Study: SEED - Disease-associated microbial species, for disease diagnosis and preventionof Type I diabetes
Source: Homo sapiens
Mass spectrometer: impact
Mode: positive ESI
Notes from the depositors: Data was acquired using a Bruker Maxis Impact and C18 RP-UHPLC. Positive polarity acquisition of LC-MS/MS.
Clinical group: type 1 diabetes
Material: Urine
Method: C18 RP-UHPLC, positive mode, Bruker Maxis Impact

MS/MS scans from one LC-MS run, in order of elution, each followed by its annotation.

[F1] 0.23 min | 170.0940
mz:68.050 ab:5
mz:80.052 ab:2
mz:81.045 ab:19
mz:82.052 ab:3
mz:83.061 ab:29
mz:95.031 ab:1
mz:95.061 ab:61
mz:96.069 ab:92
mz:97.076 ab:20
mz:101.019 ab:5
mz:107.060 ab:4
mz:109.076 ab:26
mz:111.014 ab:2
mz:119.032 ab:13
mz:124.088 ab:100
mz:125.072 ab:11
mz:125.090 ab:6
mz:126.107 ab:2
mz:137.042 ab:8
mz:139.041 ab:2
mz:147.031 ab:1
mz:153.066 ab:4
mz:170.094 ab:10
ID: [M+H]+, C7H11N3O2, Cn1cnc(CC(N)C(=O)O)c1, 1-Methyl-L-histidine [level 2] A positional isomer or stereoisomer could give the same spectrum. (Organic acids and derivatives / Carboxylic acids and derivatives)

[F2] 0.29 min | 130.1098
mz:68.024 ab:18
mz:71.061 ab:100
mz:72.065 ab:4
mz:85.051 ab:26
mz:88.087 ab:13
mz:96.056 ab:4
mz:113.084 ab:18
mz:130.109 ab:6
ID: Likely formula C4H11N5 ([M+H]+, ion C4H12N5+). Class: Organonitrogen compounds. (p = 1.00)

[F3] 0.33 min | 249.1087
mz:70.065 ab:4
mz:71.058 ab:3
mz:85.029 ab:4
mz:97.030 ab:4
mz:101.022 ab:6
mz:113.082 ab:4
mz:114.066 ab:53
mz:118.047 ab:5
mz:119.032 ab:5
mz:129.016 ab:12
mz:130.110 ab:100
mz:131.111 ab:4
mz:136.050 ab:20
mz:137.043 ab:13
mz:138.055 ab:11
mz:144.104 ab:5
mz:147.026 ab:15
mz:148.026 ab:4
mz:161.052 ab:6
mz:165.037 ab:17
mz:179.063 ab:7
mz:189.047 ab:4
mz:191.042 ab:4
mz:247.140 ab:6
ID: The ion is C8H14N6NaO2+. Another ion of the same compound would help confirm this. (p = 0.97)

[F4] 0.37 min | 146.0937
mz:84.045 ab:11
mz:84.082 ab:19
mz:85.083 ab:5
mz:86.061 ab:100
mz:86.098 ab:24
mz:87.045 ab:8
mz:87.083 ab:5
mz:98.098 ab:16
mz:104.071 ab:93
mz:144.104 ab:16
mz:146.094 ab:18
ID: Fragment formulas: 104.071 C4H10NO2+, 86.061 C4H8NO+. Likely formula C5H11N3O2 ([M+H]+, ion C5H12N3O2+). Class: Carboxylic acids and derivatives. (p = 0.96).
Candidates for C5H11N3O2 [M+H]+, with the chance of each: 4-guanidinobutanoic acid, NC(N)=NCCCC(=O)O: 0.35; 4-(hydrazinylmethylideneamino)butanoic acid, NN=CNCCCC(=O)O: 0.07; something else: 0.58

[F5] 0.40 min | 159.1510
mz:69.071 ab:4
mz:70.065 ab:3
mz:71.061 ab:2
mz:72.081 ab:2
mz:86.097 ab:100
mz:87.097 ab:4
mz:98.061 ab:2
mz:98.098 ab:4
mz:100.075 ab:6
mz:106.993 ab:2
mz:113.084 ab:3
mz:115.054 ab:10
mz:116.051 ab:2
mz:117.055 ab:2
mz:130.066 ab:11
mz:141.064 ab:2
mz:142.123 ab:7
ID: Peaks explained: 142.123 C8H16NO+, 86.097 C5H12N+, 69.071 C5H9+. Likely formula C8H18N2O ([M+H]+, ion C8H19N2O+). (p = 0.94)

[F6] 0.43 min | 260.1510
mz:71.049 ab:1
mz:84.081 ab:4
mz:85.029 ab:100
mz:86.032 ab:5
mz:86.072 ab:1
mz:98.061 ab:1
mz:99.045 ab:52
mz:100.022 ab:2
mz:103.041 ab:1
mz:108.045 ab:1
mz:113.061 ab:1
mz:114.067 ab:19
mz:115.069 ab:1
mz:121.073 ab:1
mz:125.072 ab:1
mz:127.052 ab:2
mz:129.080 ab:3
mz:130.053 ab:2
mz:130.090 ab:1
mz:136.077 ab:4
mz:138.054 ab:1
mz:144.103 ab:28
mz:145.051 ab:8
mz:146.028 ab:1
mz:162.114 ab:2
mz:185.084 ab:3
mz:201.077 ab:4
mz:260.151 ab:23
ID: Fragments: 144.103 C7H14NO2+, 99.045 C5H7O2+, 85.029 C4H5O2+. Level 3: CAR 5:1;O | C12H21NO5 | [M+H]+.

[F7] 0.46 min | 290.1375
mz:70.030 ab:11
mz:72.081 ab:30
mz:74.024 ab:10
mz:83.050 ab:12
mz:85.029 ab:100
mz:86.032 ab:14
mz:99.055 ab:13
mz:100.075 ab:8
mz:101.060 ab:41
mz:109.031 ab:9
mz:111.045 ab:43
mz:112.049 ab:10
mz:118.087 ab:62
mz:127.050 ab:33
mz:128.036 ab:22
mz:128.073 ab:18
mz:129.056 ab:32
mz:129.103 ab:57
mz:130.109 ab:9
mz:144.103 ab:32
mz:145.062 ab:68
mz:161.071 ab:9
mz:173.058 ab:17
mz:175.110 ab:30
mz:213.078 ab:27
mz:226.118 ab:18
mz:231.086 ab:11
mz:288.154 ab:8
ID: Likely formula C11H19N3O6 ([M+H]+, ion C11H20N3O6+). (p = 0.96).
Candidates for C11H19N3O6 [M+H]+, with the chance of each: Asp-Gly-Val, CC(C)C(NC(=O)CNC(=O)C(N)CC(=O)O)C(=O)O: 0.08; CC(C)C(NC(=O)CNC(=O)CC(N)C(=O)O)C(=O)O (in silico): 0.03; something else: 0.89

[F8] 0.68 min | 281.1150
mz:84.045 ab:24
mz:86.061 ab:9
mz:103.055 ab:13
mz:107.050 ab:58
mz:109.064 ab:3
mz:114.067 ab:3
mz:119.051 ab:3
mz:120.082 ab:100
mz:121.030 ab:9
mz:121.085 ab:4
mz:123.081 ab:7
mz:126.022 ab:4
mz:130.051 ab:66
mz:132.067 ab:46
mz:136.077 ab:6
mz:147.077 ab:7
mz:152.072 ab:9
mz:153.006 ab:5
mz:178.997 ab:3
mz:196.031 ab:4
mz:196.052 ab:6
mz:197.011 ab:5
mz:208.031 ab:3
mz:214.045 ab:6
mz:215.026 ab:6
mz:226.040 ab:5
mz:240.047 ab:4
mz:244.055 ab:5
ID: Fragment formulas: 130.051 C5H8NO3+, 120.082 C8H10N+, 107.050 C7H7O+. Likely formula C13H16N2O5 ([M+H]+, ion C13H17N2O5+). Class: Carboxylic acids and derivatives. (p = 0.97).
Candidates for C13H16N2O5 [M+H]+, with the chance of each: 3-hydroxyphenylacetoylglutamine, NC(=O)CCC(NC(=O)Cc1cccc(O)c1)C(=O)O: 0.07; NC(=O)CCC(NC(=O)Cc1ccc(O)cc1)C(=O)O (in silico): 0.04; something else: 0.89

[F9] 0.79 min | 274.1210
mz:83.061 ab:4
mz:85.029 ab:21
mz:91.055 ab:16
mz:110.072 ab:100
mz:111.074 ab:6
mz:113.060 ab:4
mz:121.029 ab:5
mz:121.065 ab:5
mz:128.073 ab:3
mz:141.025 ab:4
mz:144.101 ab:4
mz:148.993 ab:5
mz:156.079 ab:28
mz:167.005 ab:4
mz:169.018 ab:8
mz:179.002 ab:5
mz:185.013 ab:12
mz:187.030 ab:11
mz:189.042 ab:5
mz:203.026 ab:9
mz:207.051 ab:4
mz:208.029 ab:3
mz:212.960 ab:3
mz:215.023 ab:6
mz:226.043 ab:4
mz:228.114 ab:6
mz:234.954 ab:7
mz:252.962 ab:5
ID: Likely formula C14H15N3O3 ([M+H]+, ion C14H16N3O3+). Class: Carboxylic acids and derivatives. (p = 0.90).
Candidates for C14H15N3O3 [M+H]+, with the chance of each: O=C(Cc1ccccc1)NC(Cc1cnc[nH]1)C(=O)O: 0.45; something else: 0.55

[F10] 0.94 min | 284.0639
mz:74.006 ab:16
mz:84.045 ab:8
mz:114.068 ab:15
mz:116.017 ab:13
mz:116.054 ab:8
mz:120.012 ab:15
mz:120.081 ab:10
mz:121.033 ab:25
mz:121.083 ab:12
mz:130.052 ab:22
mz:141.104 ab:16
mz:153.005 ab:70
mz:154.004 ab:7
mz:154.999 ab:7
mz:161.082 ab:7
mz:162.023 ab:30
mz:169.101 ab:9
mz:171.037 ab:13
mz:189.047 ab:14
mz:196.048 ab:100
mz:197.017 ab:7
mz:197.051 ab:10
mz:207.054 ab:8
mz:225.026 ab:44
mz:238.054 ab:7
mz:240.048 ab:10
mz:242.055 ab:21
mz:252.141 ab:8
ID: Likely formula C9H17NO5S2 ([M+H]+, ion C9H18NO5S2+). Class: Carboxylic acids and derivatives. (p = 0.95).
Candidates for C9H17NO5S2 [M+H]+, with the chance of each: CC(=O)NC(CSCCCS(C)(=O)=O)C(=O)O (in silico): 0.17; something else: 0.83

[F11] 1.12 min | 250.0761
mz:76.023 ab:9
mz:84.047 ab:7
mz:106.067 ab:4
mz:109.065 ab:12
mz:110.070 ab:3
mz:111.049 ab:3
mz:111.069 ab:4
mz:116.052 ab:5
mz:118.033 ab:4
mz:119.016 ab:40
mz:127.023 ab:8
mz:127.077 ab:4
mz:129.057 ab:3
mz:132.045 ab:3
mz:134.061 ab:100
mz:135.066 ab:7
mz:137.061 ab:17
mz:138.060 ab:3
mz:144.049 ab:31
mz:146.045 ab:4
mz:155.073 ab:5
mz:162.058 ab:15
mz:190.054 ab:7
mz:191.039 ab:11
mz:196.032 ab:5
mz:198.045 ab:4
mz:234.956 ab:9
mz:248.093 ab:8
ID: Likely formula C9H15NO5S ([M+H]+, ion C9H16NO5S+). Class: Carboxylic acids and derivatives. (p = 0.97).
Candidates for C9H15NO5S [M+H]+, with the chance of each: CC(=O)NC(CSCC(C)C(=O)O)C(=O)O: 0.12; 2-(2-acetamido-2-carboxyethyl)sulfanylbutanoic acid, CCC(SCC(NC(C)=O)C(=O)O)C(=O)O: 0.08; CC(=O)NC(CSCCCC(=O)O)C(=O)O (in silico): 0.03; something else: 0.77

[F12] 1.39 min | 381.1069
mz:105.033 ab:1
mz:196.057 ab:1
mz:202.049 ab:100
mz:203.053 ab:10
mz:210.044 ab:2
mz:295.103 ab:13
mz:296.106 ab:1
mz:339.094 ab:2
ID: The ion is C18H18N2NaO6+. Class: Benzene and substituted derivatives. (p = 0.96)

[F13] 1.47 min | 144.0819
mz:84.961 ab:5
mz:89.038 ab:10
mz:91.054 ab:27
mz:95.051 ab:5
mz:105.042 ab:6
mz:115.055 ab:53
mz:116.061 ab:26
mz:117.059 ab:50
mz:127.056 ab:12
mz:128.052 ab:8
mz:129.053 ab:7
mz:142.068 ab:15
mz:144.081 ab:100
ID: The ion is C10H10N+. Class: Indoles and derivatives. (p = 1.00)

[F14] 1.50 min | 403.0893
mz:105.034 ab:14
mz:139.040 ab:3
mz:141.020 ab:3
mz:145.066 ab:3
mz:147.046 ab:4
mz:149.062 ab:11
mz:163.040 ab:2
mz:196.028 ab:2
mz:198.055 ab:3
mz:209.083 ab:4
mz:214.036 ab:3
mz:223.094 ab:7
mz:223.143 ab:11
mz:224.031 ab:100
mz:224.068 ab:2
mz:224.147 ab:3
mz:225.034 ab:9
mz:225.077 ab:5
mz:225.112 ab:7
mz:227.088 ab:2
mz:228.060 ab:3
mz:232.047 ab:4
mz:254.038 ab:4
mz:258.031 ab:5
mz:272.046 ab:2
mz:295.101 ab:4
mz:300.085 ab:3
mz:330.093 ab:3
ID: No confident match or formula.

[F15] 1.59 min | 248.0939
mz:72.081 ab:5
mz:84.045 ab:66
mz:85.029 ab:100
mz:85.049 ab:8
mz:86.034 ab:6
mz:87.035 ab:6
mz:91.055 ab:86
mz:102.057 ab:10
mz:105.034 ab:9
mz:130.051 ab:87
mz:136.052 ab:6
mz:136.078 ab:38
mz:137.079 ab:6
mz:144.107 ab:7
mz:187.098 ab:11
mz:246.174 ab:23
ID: Likely formula C13H13NO4 ([M+H]+, ion C13H14NO4+). (p = 0.73)

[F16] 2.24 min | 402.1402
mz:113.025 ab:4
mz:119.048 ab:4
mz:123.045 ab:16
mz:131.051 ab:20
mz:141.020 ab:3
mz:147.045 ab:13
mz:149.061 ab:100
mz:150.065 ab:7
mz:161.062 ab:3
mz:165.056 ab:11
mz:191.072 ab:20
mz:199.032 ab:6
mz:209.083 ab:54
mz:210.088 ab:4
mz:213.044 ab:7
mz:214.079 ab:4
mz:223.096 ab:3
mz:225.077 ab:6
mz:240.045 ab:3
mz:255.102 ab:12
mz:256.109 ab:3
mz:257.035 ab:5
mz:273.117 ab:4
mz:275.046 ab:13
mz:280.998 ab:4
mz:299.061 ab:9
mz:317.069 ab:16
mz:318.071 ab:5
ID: Main product ions: 317.069 C16H13O7+, 209.083 C11H13O4+, 191.072 C11H11O3+, 149.061 C9H9O2+, 131.051 C9H7O+, 123.045 C7H7O2+. Likely formula C17H20O10 ([M+NH4]+, ion C17H24NO10+). (p = 0.94).
Candidates for C17H20O10 [M+NH4]+, with the chance of each: O=C1CCC(Cc2ccc(O)c(OC3OC(C(=O)O)C(O)C(O)C3O)c2)O1: 0.18; O=C1CCC(Cc2ccc(OC3OC(C(=O)O)C(O)C(O)C3O)c(O)c2)O1: 0.10; something else: 0.72

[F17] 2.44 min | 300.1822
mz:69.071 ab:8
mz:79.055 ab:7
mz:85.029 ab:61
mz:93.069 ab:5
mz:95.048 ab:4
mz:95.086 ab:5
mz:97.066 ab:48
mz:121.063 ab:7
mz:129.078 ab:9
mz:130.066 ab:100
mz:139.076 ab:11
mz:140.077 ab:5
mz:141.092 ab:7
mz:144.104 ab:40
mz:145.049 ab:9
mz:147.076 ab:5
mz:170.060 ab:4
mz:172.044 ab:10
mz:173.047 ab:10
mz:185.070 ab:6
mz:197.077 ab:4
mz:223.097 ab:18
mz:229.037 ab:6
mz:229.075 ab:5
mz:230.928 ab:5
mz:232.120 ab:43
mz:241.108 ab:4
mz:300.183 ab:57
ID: Fragments are those of a acylcarnitine. Mass fits CAR 8:2;O, C15H25NO5, as [M+H]+. Only the carbons, unsaturation and extra oxygens of the chain are known.

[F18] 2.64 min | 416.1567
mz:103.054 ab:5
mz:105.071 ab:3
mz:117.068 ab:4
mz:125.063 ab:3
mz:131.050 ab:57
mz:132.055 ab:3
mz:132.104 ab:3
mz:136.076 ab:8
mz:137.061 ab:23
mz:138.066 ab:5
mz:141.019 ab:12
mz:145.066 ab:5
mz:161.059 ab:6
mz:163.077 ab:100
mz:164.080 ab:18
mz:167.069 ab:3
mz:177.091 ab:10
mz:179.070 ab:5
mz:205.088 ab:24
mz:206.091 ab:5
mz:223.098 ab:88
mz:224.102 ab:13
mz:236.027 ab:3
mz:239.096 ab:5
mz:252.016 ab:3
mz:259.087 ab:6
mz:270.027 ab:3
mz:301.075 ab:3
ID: Likely formula C18H22O10 ([M+NH4]+, ion C18H26NO10+). Class: Organooxygen compounds. (p = 0.96).
Candidates for C18H22O10 [M+NH4]+, with the chance of each: COc1cc(CC2CCC(=O)O2)ccc1OC1OC(C(=O)O)C(O)C(O)C1O: 0.25; COc1ccc(CC2CCC(=O)O2)cc1OC1OC(C(=O)O)C(O)C(O)C1O: 0.07; something else: 0.68

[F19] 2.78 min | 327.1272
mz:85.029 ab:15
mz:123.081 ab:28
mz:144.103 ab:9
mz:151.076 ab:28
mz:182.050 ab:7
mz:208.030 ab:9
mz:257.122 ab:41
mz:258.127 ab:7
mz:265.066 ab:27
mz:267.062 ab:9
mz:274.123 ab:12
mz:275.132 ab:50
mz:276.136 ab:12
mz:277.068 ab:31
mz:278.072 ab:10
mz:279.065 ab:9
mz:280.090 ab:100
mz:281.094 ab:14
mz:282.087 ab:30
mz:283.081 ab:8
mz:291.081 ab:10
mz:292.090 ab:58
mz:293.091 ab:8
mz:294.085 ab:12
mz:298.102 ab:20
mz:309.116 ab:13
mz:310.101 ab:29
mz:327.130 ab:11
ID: Likely formula C19H19ClN2O ([M+H]+, ion C19H20ClN2O+). Class: Benzazepines. (p = 0.95).
Candidates for C19H19ClN2O [M+H]+, with the chance of each: OC1Cc2cccnc2C(=C2CCNCC2)c2ccc(Cl)cc21: 0.18; OC1Cc2cc(Cl)ccc2C(=C2CCNCC2)c2ncccc21: 0.15; something else: 0.67

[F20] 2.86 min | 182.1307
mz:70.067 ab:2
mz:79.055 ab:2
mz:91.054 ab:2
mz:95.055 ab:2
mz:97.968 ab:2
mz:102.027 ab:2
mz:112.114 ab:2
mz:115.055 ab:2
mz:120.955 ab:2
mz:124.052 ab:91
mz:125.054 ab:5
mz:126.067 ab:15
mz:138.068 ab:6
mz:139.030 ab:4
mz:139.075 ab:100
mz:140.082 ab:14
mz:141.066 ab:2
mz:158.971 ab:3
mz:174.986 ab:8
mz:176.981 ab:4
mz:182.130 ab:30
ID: Peaks explained: 140.082 C6H10N3O+, 138.068 C6H8N3O+, 126.067 C5H8N3O+, 124.052 C5H6N3O+. Likely formula C9H15N3O ([M+H]+, ion C9H16N3O+). (p = 0.98)
